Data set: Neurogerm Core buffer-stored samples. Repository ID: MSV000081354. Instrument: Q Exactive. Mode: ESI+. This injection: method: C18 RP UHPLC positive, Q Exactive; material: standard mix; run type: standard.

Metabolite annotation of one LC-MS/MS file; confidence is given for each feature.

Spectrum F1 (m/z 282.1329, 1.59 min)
81.070 8 C6H9+
87.044 12 C4H7O2+ loss of C10H13NO3
97.101 8 C7H13+ loss of C7H7NO5
123.080 7 C8H11O+ loss of C6H9NO4
134.096 9 C9H12N+ loss of C5H8O5
137.862 8
142.015 6
152.107 9 C9H14NO+ loss of C5H6O4
168.052 7
173.084 8
175.099 34 C11H13NO+•
176.107 13 C11H14NO+ loss of C3H6O4
188.107 94 C12H14NO+ loss of C2H6O4
204.101 51 C12H14NO2+ loss of C2H6O3
206.118 13 C12H16NO2+ loss of C2H4O3
210.054 11
232.096 43 C13H14NO3+ loss of CH6O2
238.086 92
250.108 100 C13H16NO4+ loss of CH4O
263.148 10
264.122 71 C14H18NO4+ loss of H2O
282.133 50 C14H20NO5+ precursor
Call: Ion C14H20NO5+, likely [M+H]+ of C14H19NO5; structure open. Confidence 0.94.

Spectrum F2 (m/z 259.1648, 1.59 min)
101.060 17 C5H9O2+ loss of C7H14N2O2
126.091 24 C7H12NO+ loss of C5H11NO3
154.086 100 C8H12NO2+ loss of C4H11NO2
182.082 14 C9H12NO3+ loss of C3H11NO
214.107 63 C10H16NO4+ loss of C2H7N
215.109 3
244.305 3
Call: Composition C12H23N2O4+; not identified further. Confidence 0.99.

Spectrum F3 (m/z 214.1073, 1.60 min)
59.050 8 C3H7O+ loss of C7H9NO3
86.060 4
88.076 11 C4H10NO+ loss of C6H6O3
98.060 7 C5H8NO+ loss of C5H8O3
101.060 36 C5H9O2+ loss of C5H7NO2
126.091 54 C7H12NO+ loss of C3H4O3
149.940 5
154.086 100 C8H12NO2+ loss of C2H4O2
176.939 4
182.081 5 C9H12NO3+ loss of CH4O
186.055 4
Call: Ion C10H16NO4+, likely [M+H]+ of C10H15NO4; structure open. Confidence 0.92.

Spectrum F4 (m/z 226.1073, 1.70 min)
59.050 8 C3H7O+ loss of C8H9NO3
81.034 24 C5H5O+ loss of C6H11NO3
84.960 9
85.065 23 C5H9O+ loss of C6H7NO3
86.060 6 C4H8NO+ loss of C7H8O3
90.977 48
97.101 5 C7H13+ loss of C4H3NO4
98.060 7 C5H8NO+ loss of C6H8O3
101.060 50 C5H9O2+ loss of C6H7NO2
113.060 100 C6H9O2+ loss of C5H7NO2
114.055 6 C5H8NO2+ loss of C6H8O2
121.065 11 C8H9O+ loss of C3H7NO3
143.997 6
162.007 10
165.090 6 C10H13O2+ loss of CH3NO2
174.985 9
184.970 41
203.939 12
207.138 6
208.944 6
226.107 10 C11H16NO4+ precursor
Call: Composition C11H16NO4+; not identified further. Confidence 0.97.

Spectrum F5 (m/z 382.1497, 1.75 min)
121.065 19 C8H9O+
136.169 5
138.055 12 C7H8NO2+
151.100 7
274.108 6 C15H16NO4+ loss of C3H8O4
292.118 23 C15H18NO5+ loss of C3H6O3
318.099 8 C16H16NO6+ loss of C2H8O2
336.108 83 C16H18NO7+ loss of C2H6O
337.110 8
345.001 5
364.139 67 C18H22NO7+ loss of H2O
365.141 6
382.150 100 C18H24NO8+ precursor
Call: Ion C18H24NO8+, likely [M+H]+ of C18H23NO8; structure open. Confidence 0.85.

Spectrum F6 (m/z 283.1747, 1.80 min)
57.070 4
69.070 6 C5H9+
70.934 3
71.086 3
81.070 14 C6H9+
83.086 6 C6H11+
89.060 100 C4H9O2+ from *CCOCCO
95.085 13 C7H11+ loss of C5H16O7
97.101 5 C7H13+ loss of C5H14O7
109.102 4
133.086 42 C6H13O3+ from *CCOCCOCCO
135.116 5 C10H15+ loss of C2H12O7
137.956 3
149.132 6 C11H17+ loss of CH10O7
177.112 5 C8H17O4+ from *CCOCCOCCOCCO
204.863 3
206.045 3
226.236 3
239.148 4
247.242 5
265.252 4
283.177 6 C12H27O7+ precursor
Call: C12H26O7, seen as [M+H]+; assigned to Hexaethylene glycol, OCCOCCOCCOCCOCCOCCO. Confidence 0.92.
Ranked candidates for C12H26O7 [M+H]+: Hexaethylene glycol, OCCOCCOCCOCCOCCOCCO 92%; something else 8%

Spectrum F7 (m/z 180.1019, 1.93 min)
58.066 4 C3H8N+ loss of C7H6O2
59.069 1
92.057 1
108.081 2 C7H10N+ loss of C3H4O2
111.968 7
119.050 3 C8H7O+ loss of C2H7NO
120.053 10
121.065 9 C8H9O+ loss of C2H5NO
124.051 4 C7H8O2+•
124.075 1
129.979 3
134.096 2 C9H12N+ loss of CH2O2
136.112 1
139.963 2
139.982 7
152.107 28 C9H14NO+ loss of CO
153.111 2
157.974 2
157.993 2
162.091 9 C10H12NO+ loss of H2O
174.985 2
180.102 100 C10H14NO2+ precursor
Call: Composition C10H14NO2+; not identified further. Confidence 1.00.

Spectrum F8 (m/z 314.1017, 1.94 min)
89.059 4
103.039 5 C4H7O3+
149.060 37 C9H9O2+ loss of C8H7NO3
238.087 37 C15H12NO2+ loss of C2H4O3
239.090 4
270.112 13 C16H16NO3+ loss of CO2
282.075 5 C16H12NO4+ loss of CH4O
296.091 100 C17H14NO4+ loss of H2O
297.094 10
314.101 41 C17H16NO5+ precursor
Call: Ion C17H16NO5+, likely [M+H]+ of C17H15NO5; structure open. Confidence 0.92.

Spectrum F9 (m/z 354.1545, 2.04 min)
80.948 5
84.865 4
95.118 5
109.114 5
126.091 10 C7H12NO+
129.852 4
154.087 27 C8H12NO2+
178.087 5 C10H12NO2+ loss of C7H12O5
191.172 4
223.060 5 C11H11O5+ loss of C6H13NO2
262.106 6 C14H16NO4+ loss of C3H8O3
268.249 5
270.283 5
272.093 4
290.102 100 C15H16NO5+ loss of C2H8O2
291.105 7
308.113 67 C15H18NO6+ loss of C2H6O
308.149 17 C16H22NO5+ loss of CH2O2
308.900 9
309.117 4
336.146 11 C17H22NO6+ loss of H2O
354.155 33 C17H24NO7+ precursor
Call: Ion C17H24NO7+, likely [M+H]+ of C17H23NO7; structure open. Confidence 0.92.

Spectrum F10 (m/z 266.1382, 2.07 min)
50.009 5
53.927 5
88.999 6
173.097 7
192.103 13 C11H14NO2+ loss of C3H6O2
207.932 7
220.134 100 C13H18NO2+ loss of CH2O2
220.906 7
221.137 8
225.882 8
248.127 29 C14H18NO3+ loss of H2O
266.138 72 C14H20NO4+ precursor
Call: Composition C14H20NO4+; not identified further. Confidence 1.00.

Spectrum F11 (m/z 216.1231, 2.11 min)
70.065 6 C4H8N+ loss of C6H10O4
71.049 5 C4H7O+ loss of C6H11NO3
80.948 4
86.060 7 C4H8NO+ loss of C6H10O3
101.060 9 C5H9O2+ loss of C5H9NO2
116.071 6 C5H10NO2+ loss of C5H8O2
156.102 100 C8H14NO2+ loss of C2H4O2
157.105 4
184.097 12 C9H14NO3+ loss of CH4O
216.124 11 C10H18NO4+ precursor
Call: Ion C10H18NO4+, likely [M+H]+ of C10H17NO4; structure open. Confidence 0.93.

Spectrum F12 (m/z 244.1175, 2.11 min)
70.065 5 C4H8N+ loss of C7H10O5
86.097 4
87.044 9 C4H7O2+ loss of C7H11NO3
98.060 5 C5H8NO+ loss of C6H10O4
120.081 9 C8H10N+ loss of C3H8O5
124.076 5 C7H10NO+ loss of C4H8O4
140.071 29 C7H10NO2+ loss of C4H8O3
226.108 100 C11H16NO4+ loss of H2O
227.112 5
244.119 12 C11H18NO5+ precursor
Call: Ion C11H18NO5+, likely [M+H]+ of C11H17NO5; structure open. Confidence 0.73.

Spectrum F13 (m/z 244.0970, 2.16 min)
50.011 4
56.057 4
67.091 5
70.065 9 C4H8N+ loss of C10H6O3
105.033 5 C7H5O+ loss of C7H9NO2
120.081 7 C8H10N+ loss of C6H4O3
140.070 6 C7H10NO2+ loss of C7H4O
186.056 10 C11H8NO2+ loss of C3H6O
212.071 100 C13H10NO2+ loss of CH4O
213.072 6
220.907 6
220.992 7
226.087 7 C14H12NO2+ loss of H2O
226.108 55
230.081 30 C13H12NO3+ loss of CH2
244.097 100 C14H14NO3+ precursor
Call: Composition C14H14NO3+; not identified further. Possibly formed in the source. Confidence 0.99.

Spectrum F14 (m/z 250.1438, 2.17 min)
57.070 7 C4H9+ loss of C10H11NO3
59.050 6 C3H7O+ loss of C11H13NO2
59.917 4
190.086 11 C11H12NO2+ loss of C3H8O
208.943 9
226.922 8
226.953 8
232.133 14 C14H18NO2+ loss of H2O
232.929 8
250.143 100 C14H20NO3+ precursor
Call: Composition C14H20NO3+; not identified further. Confidence 0.91.

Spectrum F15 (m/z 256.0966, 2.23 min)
212.107 100 C14H14NO+ loss of CO2
213.110 7
232.928 5
238.086 39 C15H12NO2+ loss of H2O
239.090 3
256.097 25 C15H14NO3+ precursor
Call: Ion C15H14NO3+, likely [M+H]+ of C15H13NO3; structure open. Confidence 0.97.

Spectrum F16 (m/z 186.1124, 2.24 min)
55.935 8
84.960 18
86.060 5 C4H8NO+ loss of C5H8O2
88.022 3
90.948 6
98.060 6 C5H8NO+ loss of C4H8O2
102.970 5
105.935 7
123.946 7
126.091 50 C7H12NO+ loss of C2H4O2
128.951 7
135.945 3
143.997 4
146.962 5
154.086 100 C8H12NO2+ loss of CH4O
155.090 5
163.941 12
181.951 8
186.112 7 C9H16NO3+ precursor
Call: Ion C9H16NO3+, likely [M+H]+ of C9H15NO3; structure open. Confidence 0.96.
Ranked candidates for C9H15NO3 [M+H]+: methyl 4-(2-oxopyrrolidin-1-yl)butanoate, COC(=O)CCCN1CCCC1=O 24%; something else 76%

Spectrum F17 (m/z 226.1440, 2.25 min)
84.960 4
90.977 12
143.997 4
162.007 7
162.091 14 C10H12NO+ loss of C2H8O2
184.969 6
194.118 100 C11H16NO2+ loss of CH4O
195.121 6
226.144 6 C12H20NO3+ precursor
Call: Ion C12H20NO3+, likely [M+H]+ of C12H19NO3; structure open. Confidence 0.98.

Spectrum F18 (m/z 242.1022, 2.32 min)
84.044 5 C4H6NO+ loss of C7H10O4
86.060 3
86.096 11 C5H12N+ loss of C6H4O5
87.044 15 C4H7O2+ loss of C7H9NO3
132.102 5
138.055 68 C7H8NO2+ loss of C4H8O3
156.103 3
197.128 9
224.092 100 C11H14NO4+ loss of H2O
225.094 3
242.102 10 C11H16NO5+ precursor
Call: Ion C11H16NO5+, likely [M+H]+ of C11H15NO5; structure open. Confidence 0.72.

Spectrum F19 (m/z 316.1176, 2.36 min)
105.034 4
149.060 27 C9H9O2+ loss of C8H9NO3
150.063 3
198.092 12 C13H12NO+ loss of C4H6O4
212.108 4 C14H14NO+ loss of C3H4O4
240.102 100 C15H14NO2+ loss of C2H4O3
241.104 9
272.128 87 C16H18NO3+ loss of CO2
273.130 8
316.118 23 C17H18NO5+ precursor
Call: Tentative composition C17H18NO5+. Confidence 0.52.

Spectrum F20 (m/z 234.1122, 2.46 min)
57.071 2 C4H9+ loss of C9H7NO3
61.029 3 C2H5O2+ loss of C11H11NO
75.044 9 C3H7O2+ loss of C10H9NO
85.029 4 C4H5O2+ loss of C9H11NO
89.060 9
101.023 2 C4H5O3+ loss of C9H11N
142.998 2
148.076 23 C9H10NO+ loss of C4H6O2
150.941 2
157.013 2
166.880 1
176.070 30 C10H10NO2+ loss of C3H6O
179.106 3 C11H15O2+ loss of C2HNO
181.085 2 C10H13O3+ loss of C3H3N
189.078 2
202.086 6 C12H12NO2+ loss of CH4O
210.951 6
228.961 2
234.112 100 C13H16NO3+ precursor
Call: Composition C13H16NO3+; not identified further. Confidence 1.00.

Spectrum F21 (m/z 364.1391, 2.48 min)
57.070 4
178.086 23 C10H12NO2+ loss of C8H10O5
180.102 8 C10H14NO2+ loss of C8H8O5
188.107 30 C12H14NO+ loss of C6H8O6
206.118 7 C12H16NO2+ loss of C6H6O5
212.107 3
228.066 39 C13H10NO3+ loss of C5H12O4
228.101 13 C14H14NO2+ loss of C4H8O5
246.076 24 C13H12NO4+ loss of C5H10O3
256.097 37 C15H14NO3+ loss of C3H8O4
272.091 5 C15H14NO4+ loss of C3H8O3
274.107 44 C15H16NO4+ loss of C3H6O3
284.128 4
292.118 3
300.086 8 C16H14NO5+ loss of C2H8O2
318.097 100 C16H16NO6+ loss of C2H6O
319.100 8
336.108 28 C16H18NO7+ loss of C2H4
346.128 10 C18H20NO6+ loss of H2O
364.139 10 C18H22NO7+ precursor
Call: Composition C18H22NO7+; not identified further. Confidence 0.99.

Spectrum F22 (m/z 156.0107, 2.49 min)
65.039 21 C5H5+ loss of CHNO2S
68.050 15 C4H6N+ loss of C2O2S
72.937 7
92.049 84 C6H6N+ from *c1ccc(N)cc1
93.053 4
108.044 100 C6H6NO+ loss of OS
109.048 5
110.060 41
113.964 11 C3NO2S+ loss of C3H6
131.974 8
156.011 7 C6H6NO2S+ precursor
Call: C6H7NO3S, seen as [M+H-H2O]+; assigned to Sulfanilic acid, Nc1ccc(S(=O)(=O)O)cc1. Confidence 0.98.
Ranked candidates for C6H7NO3S [M+H-H2O]+: Sulfanilic acid, Nc1ccc(S(=O)(=O)O)cc1 98%; something else 2%

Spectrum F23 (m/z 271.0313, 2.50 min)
92.049 24 C6H6N+ from *c1ccc(N)cc1
108.044 33 C6H6NO+ loss of C3H5N3OS2
116.028 3 C3H6N3S+ loss of C6H5NO2S
156.011 100 C6H6NO2S+ from *S(=O)(=O)c1ccc(N)cc1
157.015 3
271.031 10 C9H11N4O2S2+ precursor
Call: Neutral formula C9H10N4O2S2 ([M+H]+); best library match sulfamethizole, SMILES Cc1nnc(NS(=O)(=O)c2ccc(N)cc2)s1.

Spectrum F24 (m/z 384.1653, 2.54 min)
57.070 6 C4H9+
86.060 10 C4H8NO+
89.060 11 C4H9O2+
98.060 25 C5H8NO+
104.954 7
136.112 7 C9H14N+
157.853 7
217.109 8
250.905 8
260.092 10
288.087 11 C15H14NO5+ loss of C3H12O3
306.098 7 C15H16NO6+ loss of C3H10O2
315.998 13
320.112 82 C16H18NO6+ loss of C2H8O2
334.128 32 C17H20NO6+ loss of CH6O2
348.145 41 C18H22NO6+ loss of 2 H2O
360.972 10
366.115 9
366.156 100 C18H24NO7+ loss of H2O
367.156 11
384.165 65 C18H26NO8+ precursor
Call: C18H26NO8+ fits the precursor and fragments; [M+H]+ of C18H25NO8. Structure not assigned.

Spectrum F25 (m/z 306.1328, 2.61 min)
107.967 3
232.097 100 C13H14NO3+ loss of C3H6O2
233.099 4
244.203 4
260.127 17 C15H18NO3+ loss of CH2O2
288.122 37 C16H18NO4+ loss of H2O
289.126 3
306.133 23 C16H20NO5+ precursor
Call: Ion C16H20NO5+, likely [M+H]+ of C16H19NO5; structure open. Confidence 0.89.
